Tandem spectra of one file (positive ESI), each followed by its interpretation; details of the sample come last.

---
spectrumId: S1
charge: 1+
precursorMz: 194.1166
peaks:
- [58.0646, 1, "C3H8N+"]
- [70.0648, 2, "C4H8N+"]
- [80.0491, 2, "C5H6N+"]
- [89.0592, 2]
- [134.0957, 2, "C9H12N+ (C2H4O2 lost)"]
- [135.0434, 5, "C8H7O2+ (C3H9N lost)"]
- [136.0748, 1]
- [148.0745, 1, "C9H10NO+ (C2H6O lost)"]
- [148.1113, 6, "C10H14N+ (CH2O2 lost)"]
- [162.0540, 1]
- [162.0903, 6, "C10H12NO+ (CH4O lost)"]
- [166.0851, 2, "C9H12NO2+ (C2H4 lost)"]
- [176.0699, 7]
- [176.1060, 32, "C11H14NO+ (H2O lost)"]
- [177.0644, 1]
- [194.1165, 100, "C11H16NO2+ (precursor)"]
-> Ion formula C11H16NO2+; adduct and structure open. (p = 0.99). It comes off at 135 s.

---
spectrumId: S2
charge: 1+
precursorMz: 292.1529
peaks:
- [59.0490, 1, "C3H7O+"]
- [89.0590, 1]
- [96.0801, 2, "C6H10N+"]
- [99.0434, 1, "C5H7O2+"]
- [122.0597, 2, "C7H8NO+"]
- [124.0385, 1, "C6H6NO2+"]
- [124.0753, 1, "C7H10NO+"]
- [126.0541, 1, "C6H8NO2+"]
- [138.0543, 1, "C7H8NO2+"]
- [139.0389, 1, "C7H7O3+"]
- [150.0540, 2, "C8H8NO2+"]
- [154.0854, 1, "C8H12NO2+"]
- [155.0695, 1, "C8H11O3+"]
- [159.0642, 1, "C7H11O4+"]
- [168.0641, 1, "C8H10NO3+"]
- [176.1422, 1, "C12H18N+"]
- [182.0804, 2, "C9H12NO3+"]
- [192.0642, 1, "C10H10NO3+"]
- [206.0801, 3, "C11H12NO3+ (C5H10O lost)"]
- [216.1371, 2, "C14H18NO+ (C2H4O3 lost)"]
- [246.1099, 3]
- [246.1475, 1, "C15H20NO2+ (CH2O2 lost)"]
- [257.0992, 1]
- [260.1292, 1]
- [264.1214, 3, "C14H18NO4+ (C2H4 lost)"]
- [274.1065, 5]
- [274.1423, 7, "C16H20NO3+ (H2O lost)"]
- [292.1530, 100, "C16H22NO4+ (precursor)"]
-> Ion formula C16H22NO4+; adduct and structure open. (p = 0.96). It comes off at 136 s.

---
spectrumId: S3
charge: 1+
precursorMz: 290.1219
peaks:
- [84.0440, 12, "C4H6NO+"]
- [96.0439, 5, "C5H6NO+"]
- [98.0595, 9, "C5H8NO+"]
- [109.0281, 3]
- [126.0543, 34, "C6H8NO2+"]
- [138.0543, 100, "C7H8NO2+"]
- [140.1065, 7, "C8H14NO+"]
- [144.0648, 22, "C6H10NO3+"]
- [168.0646, 22, "C8H10NO3+"]
- [186.0751, 14, "C8H12NO4+"]
- [255.0845, 3]
-> Ion formula C12H20NO7+; adduct and structure open. (p = 1.00). It comes off at 132 s.
Possible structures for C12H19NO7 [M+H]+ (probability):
  C=C(C)C(=O)OC1OC(CO)C(O)C(O)C1NC(C)=O (0.13)
  CC(=O)N(C(=O)C1CC1)C1C(O)OC(CO)C(O)C1O (in silico) (0.04)
  C=C(C)C(=O)OCC1OC(O)C(NC(C)=O)C(O)C1O (0.03)
  other (0.80)

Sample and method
Listed for the study as a whole: environmental samples, Synechococcus
Mass spectrometer: Q Exactive Plus
Preparation in this study: Solid-phase extraction (PPL) of marine DOM; reversed-phase LC-MS/MS, positive mode, Q Exactive Plus.
Run details: material: marine dissolved organic matter mixed with algal extract; method: positive mode MS2, Q Exactive Plus
Dataset: DOM Inter-Laboratory-LCMS-2021-Lab030
